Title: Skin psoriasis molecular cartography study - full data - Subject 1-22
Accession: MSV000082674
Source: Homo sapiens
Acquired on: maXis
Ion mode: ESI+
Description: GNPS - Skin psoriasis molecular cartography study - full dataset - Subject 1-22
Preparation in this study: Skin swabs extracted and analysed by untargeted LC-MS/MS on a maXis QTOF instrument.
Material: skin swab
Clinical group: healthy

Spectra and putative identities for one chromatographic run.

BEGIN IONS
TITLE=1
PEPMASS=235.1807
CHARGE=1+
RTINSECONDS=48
86.0954 21 C5H12N+
133.0852 5
176.9750 5
235.1823 100 C14H23N2O+ precursor
END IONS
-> Ion C14H23N2O+, likely [M+H]+ of C14H22N2O; structure open. Likely class: Benzene and substituted derivatives.

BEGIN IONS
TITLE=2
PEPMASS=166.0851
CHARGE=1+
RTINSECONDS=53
103.0545 7 C8H7+ loss of CH5NO2
107.0471 3
120.0809 71 C8H10N+ loss of CH2O2
143.9978 3
149.0608 7 C9H9O2+ loss of NH3
166.0854 100 C9H12NO2+ precursor
END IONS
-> C9H11NO2, seen as [M+H]+. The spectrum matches Phenylalanine, NC(Cc1ccccc1)C(=O)O (MSI level 2).

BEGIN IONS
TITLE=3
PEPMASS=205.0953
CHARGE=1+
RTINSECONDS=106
118.0673 8
144.0790 5
146.0636 6
159.0890 14
166.0962 4
188.0704 100 C11H10NO2+ loss of NH3
205.0980 28 C11H13N2O2+ precursor
END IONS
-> [M+H]+ of Tryptophan (C11H12N2O2); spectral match. NC(Cc1c[nH]c2ccccc12)C(=O)O. (Indoles and derivatives)

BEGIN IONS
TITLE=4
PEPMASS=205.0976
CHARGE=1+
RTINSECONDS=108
146.0554 13
159.0873 5
168.9279 5
170.0589 4 C11H8NO+ loss of H2O + NH3
177.0141 5
188.0700 100 C11H10NO2+ loss of NH3
189.0743 13
END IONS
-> [M+H]+ of Tryptophan (C11H12N2O2); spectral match. c1[nH]c2ccccc2c1CC(N)C(=O)O The isomer O=C(O)CNCc1c[nH]c2ccccc12 fits about as well.

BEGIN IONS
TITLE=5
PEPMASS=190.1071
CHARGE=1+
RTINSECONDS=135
118.0946 7
121.9727 4
130.0004 12
144.1018 100 C7H14NO2+ loss of CH2O2
167.9834 5
190.1092 45 C8H16NO4+ precursor
END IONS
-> The ion is C8H16NO4+. Likely class: Carboxylic acids and derivatives.

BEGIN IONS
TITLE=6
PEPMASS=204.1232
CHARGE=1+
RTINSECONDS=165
86.0955 11 C5H12N+
158.1182 100 C8H16NO2+ loss of CH2O2
186.1158 10
187.1162 5
188.0957 10
204.1262 30
END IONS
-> The ion is C9H18NO4+. Likely class: Carboxylic acids and derivatives.

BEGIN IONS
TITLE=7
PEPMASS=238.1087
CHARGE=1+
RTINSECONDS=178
96.0931 18
120.0805 25 C8H10N+
121.1007 11 C9H13+
135.0526 10
166.0896 33
172.1066 13
178.9726 9
192.1022 100 C11H14NO2+ loss of CH2O2
212.9939 7
225.0060 8
231.9337 10
233.0655 6
238.1061 50 C12H16NO4+ precursor
END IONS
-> Ion C12H16NO4+, likely [M+H]+ of C12H15NO4; structure open. Likely class: Carboxylic acids and derivatives.
Ranked candidates for C12H15NO4 [M+H]+: N-lactoyl-phenylalanine, CC(O)C(=O)NC(Cc1ccccc1)C(=O)O, p=0.30; 3-hydroxypropionyl phenylalanine, O=C(CCO)NC(Cc1ccccc1)C(=O)O, p=0.05; not listed, p=0.65

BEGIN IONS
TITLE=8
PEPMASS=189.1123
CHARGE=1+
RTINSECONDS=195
97.1017 21 C7H13+ loss of C2H4O4
131.0713 16 C6H11O3+ loss of C3H6O
171.0992 16
189.1125 100 C9H17O4+ precursor
END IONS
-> Ion C9H17O4+, likely [M+H]+ of C9H16O4; structure open.
Ranked candidates for C9H16O4 [M+H]+: 2-methyloctanedioic acid, CC(CCCCCC(=O)O)C(=O)O (in silico), p=0.06; 2-methyl-2-(3-methylbutan-2-yl)propanedioic acid, CC(C)C(C)C(C)(C(=O)O)C(=O)O, p=0.05; Nonate, CCCCCC(CC(=O)O)C(=O)O, p=0.04; Azelaic acid, O=C(O)CCCCCCCC(=O)O, p=0.04; not listed, p=0.81

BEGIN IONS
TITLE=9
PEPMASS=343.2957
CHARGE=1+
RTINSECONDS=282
240.2325 100 C15H30NO+
241.2337 11
343.2935 10 C19H39N2O3+ precursor
END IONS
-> The ion is C19H39N2O3+. Likely class: Carboxylic acids and derivatives.

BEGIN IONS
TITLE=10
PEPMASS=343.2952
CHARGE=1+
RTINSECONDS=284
240.2321 100 C15H30NO+
241.2348 14
343.2961 18 C19H39N2O3+ precursor
END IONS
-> The ion is C19H39N2O3+. Likely class: Carboxylic acids and derivatives.

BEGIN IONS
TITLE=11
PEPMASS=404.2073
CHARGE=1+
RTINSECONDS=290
91.0560 7
93.0707 7 C7H9+
105.0708 100 C8H9+
106.0717 9
121.0641 37 C8H9O+
127.0436 5
145.0499 4 C6H9O4+
212.1023 5
267.1223 49 C14H19O5+
329.2243 6
385.2144 4
387.1797 71 C22H27O6+ loss of NH3
388.1890 20 C22H28O6+•
END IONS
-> Ion C22H30NO6+, likely [M+NH4]+ of C22H26O6; structure open.
Ranked candidates for C22H26O6 [M+NH4]+: Cc1ccc(C2OC3COC(c4ccc(C)cc4)OC3C(C(O)CO)O2)cc1, p=0.47; Cc1cccc(C2OC3COC(c4cccc(C)c4)OC3C(C(O)CO)O2)c1, p=0.06; Cc1ccccc1C1OC2COC(c3ccccc3C)OC2C(C(O)CO)O1, p=0.05; Cc1ccc(C2OCC(C3OC(c4ccc(C)cc4)OC3C(O)CO)O2)cc1, p=0.04; not listed, p=0.38

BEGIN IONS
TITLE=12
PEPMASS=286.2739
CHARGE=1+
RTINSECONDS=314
181.1091 13
208.2043 18 C14H26N+ loss of C3H10O2
245.0675 5
251.2094 12
268.2617 100 C17H34NO+ loss of H2O
269.2087 12
269.2700 30
286.2733 9 C17H36NO2+ precursor
END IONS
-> The ion is C17H36NO2+.

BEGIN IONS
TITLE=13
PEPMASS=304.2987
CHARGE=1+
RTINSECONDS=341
91.0540 10 C7H7+
181.1018 1
212.2384 12 C14H30N+ loss of C7H8
213.2458 1
244.0892 1
253.0794 1
267.0200 1
284.2738 1
302.3053 1
304.2999 100 C21H38N+ precursor
END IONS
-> Benzododecinium, CCCCCCCCCCCC[N+](C)(C)Cc1ccccc1 or a close isomer (C21H38N, [M]+). Likely class: Benzene and substituted derivatives.
Ranked candidates for C21H38N [M]+: Benzododecinium, CCCCCCCCCCCC[N+](C)(C)Cc1ccccc1, p=0.94; not listed, p=0.06

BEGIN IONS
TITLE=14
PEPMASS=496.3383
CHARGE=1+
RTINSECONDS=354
104.1067 33 C5H14NO+
127.0745 7 C7H11O2+
133.0874 7
139.0788 9
155.1033 7
179.1224 11
179.1461 9
184.0722 77 C5H15NO4P+
185.0861 11
231.0569 6
239.2362 7 C16H31O+
243.1053 11
258.1031 7
327.1395 7
459.3124 11
478.3131 7
494.2998 6
496.3427 100 C24H51NO7P+ precursor
END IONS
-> Lipid: LPC 16:0 (C24H50NO7P, [M+H]+).

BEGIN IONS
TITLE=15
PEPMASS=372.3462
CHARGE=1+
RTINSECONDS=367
199.0211 3
283.2635 80 C18H35O2+ loss of C4H11NO
284.2599 7 C17H34NO2+ loss of C5H12O
311.3094 4
313.1587 4
372.3479 100 C22H46NO3+ precursor
END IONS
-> The ion is C22H46NO3+.

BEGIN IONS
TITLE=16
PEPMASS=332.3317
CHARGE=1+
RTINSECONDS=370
91.0538 7 C7H7+
92.0614 1
155.0169 1
169.0281 1
208.2143 1
240.2684 16 C16H34N+ loss of C7H8
241.2727 3
315.1848 1
330.2046 1
332.3318 100 C23H42N+ precursor
END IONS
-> Benzyl-dimethyl-tetradecylammonium, CCCCCCCCCCCCCC[N+](C)(C)Cc1ccccc1 or a close isomer (C23H42N, [M]+). Likely class: Benzene and substituted derivatives.
Ranked candidates for C23H42N [M]+: Benzyl-dimethyl-tetradecylammonium, CCCCCCCCCCCCCC[N+](C)(C)Cc1ccccc1, p=0.96; not listed, p=0.04

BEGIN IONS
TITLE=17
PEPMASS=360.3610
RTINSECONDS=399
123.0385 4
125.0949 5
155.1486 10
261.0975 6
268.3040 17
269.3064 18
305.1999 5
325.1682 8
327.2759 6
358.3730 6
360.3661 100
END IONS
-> No annotation.

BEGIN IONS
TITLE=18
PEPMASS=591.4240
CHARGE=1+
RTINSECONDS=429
411.3599 100 C29H47O+
412.3644 32
413.3661 5
429.3721 9 C29H49O2+
589.4279 12
END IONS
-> Ion C35H59O7+, likely [M+H]+ of C35H58O7; structure open.
Ranked candidates for C35H58O7 [M+H]+: CCC(CCC(C)C1CCC2C3C(=O)C=C4CC(OC5OC(CO)C(O)C(O)C5O)CCC4(C)C3CCC12C)C(C)C, p=0.47; not listed, p=0.53

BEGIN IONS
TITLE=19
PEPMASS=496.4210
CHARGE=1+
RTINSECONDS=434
89.0621 4
111.1159 9 C8H15+
113.1321 4 C8H17+
117.0947 5
123.0470 5
133.0845 11
177.1136 14
221.2270 4 C16H29+
239.1517 6
283.1759 37 C12H27O7+
284.1903 6
479.3957 100 C26H55O7+ loss of NH3
480.3940 35
480.5540 6
496.4182 57 C26H58NO7+ precursor
END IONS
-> Ion C26H58NO7+, likely [M+NH4]+ of C26H54O7; structure open. Likely class: Organooxygen compounds.
Ranked candidates for C26H54O7 [M+NH4]+: 3,6,9,12,15,18-Hexaoxadotriacontan-1-ol, CCCCCCCCCCCCCCOCCOCCOCCOCCOCCOCCO, p=0.52; not listed, p=0.48

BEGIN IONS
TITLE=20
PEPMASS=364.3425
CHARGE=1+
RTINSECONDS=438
89.0583 4
127.1498 5
133.0835 9
151.0949 54
152.0961 5
253.1222 5
285.2786 10 C18H37O2+ loss of C2H9NO2
347.3170 100 C20H43O4+ loss of NH3
348.3175 16
END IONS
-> The ion is C20H46NO4+. Another ion of the same compound would help confirm this.

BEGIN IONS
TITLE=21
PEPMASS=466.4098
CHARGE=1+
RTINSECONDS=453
95.0906 4
133.0865 10
239.1506 22
343.3242 4
344.3214 7
449.3828 100 C25H53O6+ loss of NH3
450.3837 18
451.3726 6
466.4072 12 C25H56NO6+ precursor
END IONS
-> The ion is C25H56NO6+. Another ion of the same compound would help confirm this.

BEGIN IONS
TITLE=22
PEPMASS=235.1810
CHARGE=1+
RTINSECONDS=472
86.0963 23 C5H12N+
91.0559 6
176.0727 4
191.1125 3
235.1797 100 C14H23N2O+ precursor
END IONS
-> Ion C14H23N2O+, likely [M+H]+ of C14H22N2O; structure open.

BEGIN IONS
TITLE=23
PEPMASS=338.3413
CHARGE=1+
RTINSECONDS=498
81.0704 3 C6H9+
83.0868 2
97.0633 3
97.1052 3
100.0735 2
107.0869 2
121.1014 3 C9H13+
123.1161 2 C9H15+
125.0995 2
135.1151 4
206.1955 2
212.1950 3
226.2156 2 C14H28NO+
303.3023 3 C22H39+ loss of H2O + NH3
304.3063 2
321.3160 20 C22H41O+ loss of NH3
322.3231 6
338.3415 100 C22H44NO+ precursor
END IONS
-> The ion is C22H44NO+.
